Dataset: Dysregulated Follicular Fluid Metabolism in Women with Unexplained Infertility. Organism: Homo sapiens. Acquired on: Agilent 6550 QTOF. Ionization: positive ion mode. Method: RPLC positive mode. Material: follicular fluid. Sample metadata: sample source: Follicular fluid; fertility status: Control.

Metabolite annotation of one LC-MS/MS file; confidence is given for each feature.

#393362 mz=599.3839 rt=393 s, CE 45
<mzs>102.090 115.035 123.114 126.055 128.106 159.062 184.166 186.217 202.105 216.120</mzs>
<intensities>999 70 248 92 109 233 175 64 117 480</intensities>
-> No annotation.

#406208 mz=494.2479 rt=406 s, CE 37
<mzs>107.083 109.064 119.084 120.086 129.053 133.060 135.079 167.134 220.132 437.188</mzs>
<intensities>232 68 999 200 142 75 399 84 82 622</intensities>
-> No annotation.

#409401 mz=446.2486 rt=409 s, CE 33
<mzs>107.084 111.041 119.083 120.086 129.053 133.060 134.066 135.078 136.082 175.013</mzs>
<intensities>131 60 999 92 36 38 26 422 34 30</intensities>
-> Unassigned.

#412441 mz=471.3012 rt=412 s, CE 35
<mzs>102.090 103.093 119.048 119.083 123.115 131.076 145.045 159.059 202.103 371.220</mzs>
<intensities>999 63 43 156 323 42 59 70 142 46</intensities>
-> Unassigned.

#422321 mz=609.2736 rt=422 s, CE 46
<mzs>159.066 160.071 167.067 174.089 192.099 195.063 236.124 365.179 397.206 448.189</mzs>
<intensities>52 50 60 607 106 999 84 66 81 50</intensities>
<annotation>"" "" "" "C11H12NO+" "" "C10H11O4+" "" "C16H29O9+" "" "C30H26NO3+"</annotation>
-> [M+H]+ of C33H40N2O9: Reserpine, COC(=O)C1C2CC3c4[nH]c5cc(OC)ccc5c4CCN3CC2CC(OC(=O)c2cc(OC)c(OC)c(OC)c2)C1OC, or an isomer much like it. Estimated probability 0.97.
Structure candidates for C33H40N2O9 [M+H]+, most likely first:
- Reserpine, COC(=O)C1C2CC3c4[nH]c5cc(OC)ccc5c4CCN3CC2CC(OC(=O)c2cc(OC)c(OC)c(OC)c2)C1OC (0.45)
- Methoserpidine, COC(=O)C1C2CC3c4[nH]c5ccc(OC)cc5c4CCN3CC2CC(OC(=O)c2cc(OC)c(OC)c(OC)c2)C1OC (0.09)
- something else (0.46)

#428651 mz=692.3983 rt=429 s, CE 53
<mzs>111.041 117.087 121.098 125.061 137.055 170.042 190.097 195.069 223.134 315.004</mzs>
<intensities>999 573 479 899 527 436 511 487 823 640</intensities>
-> Unknown.

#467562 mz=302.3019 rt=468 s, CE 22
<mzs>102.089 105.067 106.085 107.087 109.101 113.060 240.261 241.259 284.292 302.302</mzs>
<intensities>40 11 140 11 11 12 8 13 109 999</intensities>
<annotation>"" "" "" "" "C8H13+" "" "" "" "C18H38NO+ (H2O lost)" "C18H40NO2+ precursor"</annotation>
-> Composition C18H40NO2+; not identified further. Estimated probability 1.00.

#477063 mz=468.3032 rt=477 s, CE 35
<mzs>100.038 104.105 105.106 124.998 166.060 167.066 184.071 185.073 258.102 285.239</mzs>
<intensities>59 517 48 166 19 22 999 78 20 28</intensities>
<annotation>"C4H6NO2+" "C5H14NO+" "" "C2H6O4P+" "" "" "C9H12O4+•" "" "" ""</annotation>
-> [M+H]+ of LPC 14:0, C22H46NO7P (rule-based lipid annotation).

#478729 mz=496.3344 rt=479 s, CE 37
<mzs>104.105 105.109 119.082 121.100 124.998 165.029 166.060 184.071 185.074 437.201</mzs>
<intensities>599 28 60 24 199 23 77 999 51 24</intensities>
<annotation>"C5H14NO+" "" "" "" "" "" "" "C5H15NO4P+" "" ""</annotation>
-> LPC 16:0, C24H50NO7P, [M+H]+; lysophosphatidylcholine by its class-specific fragments.

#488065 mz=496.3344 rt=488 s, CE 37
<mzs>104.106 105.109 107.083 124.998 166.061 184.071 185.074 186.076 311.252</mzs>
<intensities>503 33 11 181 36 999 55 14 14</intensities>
<annotation>"C5H14NO+" "" "" "C2H6O4P+" "" "C5H15NO4P+" "" "" ""</annotation>
-> Level 3: LPC 16:0 | C24H50NO7P | [M+H]+.

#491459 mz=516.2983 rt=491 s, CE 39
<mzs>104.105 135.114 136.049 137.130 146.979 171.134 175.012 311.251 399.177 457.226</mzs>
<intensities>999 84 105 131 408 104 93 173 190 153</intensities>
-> No confident match or formula.

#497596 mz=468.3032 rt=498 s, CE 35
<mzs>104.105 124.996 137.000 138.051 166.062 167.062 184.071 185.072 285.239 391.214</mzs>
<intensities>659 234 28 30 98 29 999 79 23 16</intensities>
<annotation>"" "" "" "" "C5H13NO3P+" "" "C9H12O4+•" "" "" ""</annotation>
-> Fragments are those of a lysophosphatidylcholine. Mass fits LPC 14:0, C22H46NO7P, as [M+H]+.

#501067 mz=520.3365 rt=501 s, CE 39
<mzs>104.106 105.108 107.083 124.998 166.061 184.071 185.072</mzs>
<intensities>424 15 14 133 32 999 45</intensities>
<annotation>"C5H14NO+" "" "" "C2H6O4P+" "" "C9H12O4+•" ""</annotation>
-> [M+H]+ of LPC 18:2, C26H50NO7P (rule-based lipid annotation).

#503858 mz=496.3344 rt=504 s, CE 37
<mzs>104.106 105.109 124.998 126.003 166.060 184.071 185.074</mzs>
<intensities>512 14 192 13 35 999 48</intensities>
<annotation>"C5H14NO+" "" "C2H6O4P+" "" "" "C5H15NO4P+" ""</annotation>
-> Fragments are those of a lysophosphatidylcholine. Mass fits LPC 16:0, C24H50NO7P, as [M+H]+.

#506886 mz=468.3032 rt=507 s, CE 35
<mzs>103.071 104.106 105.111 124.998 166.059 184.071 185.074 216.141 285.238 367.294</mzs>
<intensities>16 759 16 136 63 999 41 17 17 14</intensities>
<annotation>"" "C5H14NO+" "" "C2H6O4P+" "" "C5H15NO4P+" "" "" "" ""</annotation>
-> [M+H]+ of LPC 14:0, C22H46NO7P (rule-based lipid annotation).

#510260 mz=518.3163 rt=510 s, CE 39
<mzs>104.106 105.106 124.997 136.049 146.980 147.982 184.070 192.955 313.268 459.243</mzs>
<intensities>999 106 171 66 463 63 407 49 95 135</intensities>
<annotation>"C5H14NO+" "" "" "" "" "" "" "" "" "C21H41NaO7P+ (C3H9N lost)"</annotation>
-> [M+Na]+ of LPC 16:0, C24H50NO7P. Estimated probability 0.91.

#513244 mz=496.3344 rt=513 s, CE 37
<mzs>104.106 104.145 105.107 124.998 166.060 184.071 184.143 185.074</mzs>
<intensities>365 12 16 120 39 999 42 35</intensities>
<annotation>"C5H14NO+" "" "" "C2H6O4P+" "" "C5H15NO4P+" "" ""</annotation>
-> [M+H]+ of LPC 16:0, C24H50NO7P (rule-based lipid annotation). The spectrum gives chain length, not branching or attachment site.

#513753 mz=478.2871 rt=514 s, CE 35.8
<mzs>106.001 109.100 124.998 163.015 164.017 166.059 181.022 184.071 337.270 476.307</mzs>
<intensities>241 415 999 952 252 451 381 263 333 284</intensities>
<annotation>"" "C8H13+" "C2H6O4P+" "C5H8O4P+" "" "" "" "C5H15NO4P+" "C21H37O3+" ""</annotation>
-> Precursor ion composition C23H45NO7P+; no structure assigned.

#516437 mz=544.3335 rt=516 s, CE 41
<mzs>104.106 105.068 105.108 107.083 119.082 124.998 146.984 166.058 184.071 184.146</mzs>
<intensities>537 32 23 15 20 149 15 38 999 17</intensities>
<annotation>"C5H14NO+" "" "" "" "" "C2H6O4P+" "" "" "C5H15NO4P+" ""</annotation>
-> Fragments are those of a lysophosphatidylcholine. Mass fits LPC 20:4, C28H50NO7P, as [M+H]+.

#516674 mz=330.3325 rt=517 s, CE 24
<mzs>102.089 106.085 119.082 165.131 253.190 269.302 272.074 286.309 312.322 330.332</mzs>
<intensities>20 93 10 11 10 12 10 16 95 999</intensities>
<annotation>"" "" "" "" "" "" "" "C18H40NO+ (C2H4O lost)" "C20H42NO+ (H2O lost)" "C20H44NO2+ precursor"</annotation>
-> Composition C20H44NO2+; not identified further. Estimated probability 1.00.

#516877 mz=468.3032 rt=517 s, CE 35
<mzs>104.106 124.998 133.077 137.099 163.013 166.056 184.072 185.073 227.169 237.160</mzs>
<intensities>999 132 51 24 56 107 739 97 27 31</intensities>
<annotation>"C5H14NO+" "" "" "" "" "" "C5H15NO4P+" "" "" ""</annotation>
-> Level 3: LPC 14:0 | C22H46NO7P | [M+H]+.

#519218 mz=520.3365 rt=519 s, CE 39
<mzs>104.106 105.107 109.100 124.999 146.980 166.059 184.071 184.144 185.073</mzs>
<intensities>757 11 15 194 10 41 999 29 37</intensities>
<annotation>"C5H14NO+" "" "" "C2H6O4P+" "" "" "C5H15NO4P+" "" ""</annotation>
-> Lipid: LPC 18:2 (C26H50NO7P, [M+H]+).

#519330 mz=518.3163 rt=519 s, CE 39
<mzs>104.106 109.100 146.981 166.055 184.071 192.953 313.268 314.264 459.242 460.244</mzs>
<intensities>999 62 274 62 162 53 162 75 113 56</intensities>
<annotation>"C5H14NO+" "C8H13+" "C2H5NaO4P+" "" "" "" "" "" "C21H41NaO7P+ (C3H9N lost)" ""</annotation>
-> [M+Na]+ of LPC 16:0, C24H50NO7P. Estimated probability 0.91.

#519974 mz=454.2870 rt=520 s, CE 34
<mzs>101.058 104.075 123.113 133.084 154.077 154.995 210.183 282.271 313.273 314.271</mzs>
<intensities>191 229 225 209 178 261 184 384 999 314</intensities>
<annotation>"C5H9O2+" "" "" "" "" "" "C13H24NO+" "" "C19H37O3+" ""</annotation>
-> lysophosphatidylethanolamine; LPE 16:0; C21H44NO7P; [M+H]+.

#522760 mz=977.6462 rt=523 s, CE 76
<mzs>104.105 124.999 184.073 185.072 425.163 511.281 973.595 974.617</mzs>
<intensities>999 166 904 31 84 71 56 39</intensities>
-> Not annotated.

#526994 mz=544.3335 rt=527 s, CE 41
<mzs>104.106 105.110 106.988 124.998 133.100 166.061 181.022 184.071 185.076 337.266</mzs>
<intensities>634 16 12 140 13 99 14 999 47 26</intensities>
<annotation>"C5H14NO+" "" "" "C2H6O4P+" "" "C5H13NO3P+" "" "C5H15NO4P+" "" ""</annotation>
-> [M+H]+ of LPC 20:4, C28H50NO7P (rule-based lipid annotation).

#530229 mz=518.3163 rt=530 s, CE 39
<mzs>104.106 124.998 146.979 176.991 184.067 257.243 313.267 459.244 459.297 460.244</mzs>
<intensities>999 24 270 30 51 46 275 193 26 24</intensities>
<annotation>"C5H14NO+" "" "" "" "" "" "" "C21H41NaO7P+ (C3H9N lost)" "" ""</annotation>
-> [M+Na]+ of LPC 16:0, C24H50NO7P. Estimated probability 0.94.

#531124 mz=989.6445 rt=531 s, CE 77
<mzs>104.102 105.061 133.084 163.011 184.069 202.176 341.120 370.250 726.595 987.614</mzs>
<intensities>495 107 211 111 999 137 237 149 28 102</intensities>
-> Unknown.

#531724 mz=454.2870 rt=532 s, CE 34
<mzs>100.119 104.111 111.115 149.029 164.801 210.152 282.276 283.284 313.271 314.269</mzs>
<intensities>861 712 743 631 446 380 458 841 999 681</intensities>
<annotation>"" "" "C8H15+" "" "" "" "C18H36NO+" "" "C19H37O3+" ""</annotation>
-> Level 3: LPE 16:0 | C21H44NO7P | [M+H]+.

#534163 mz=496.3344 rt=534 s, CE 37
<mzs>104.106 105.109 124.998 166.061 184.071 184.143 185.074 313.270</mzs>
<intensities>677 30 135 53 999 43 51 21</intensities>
<annotation>"C5H14NO+" "" "C2H6O4P+" "C5H13NO3P+" "C5H15NO4P+" "" "" ""</annotation>
-> Lipid: LPC 16:0 (C24H50NO7P, [M+H]+).
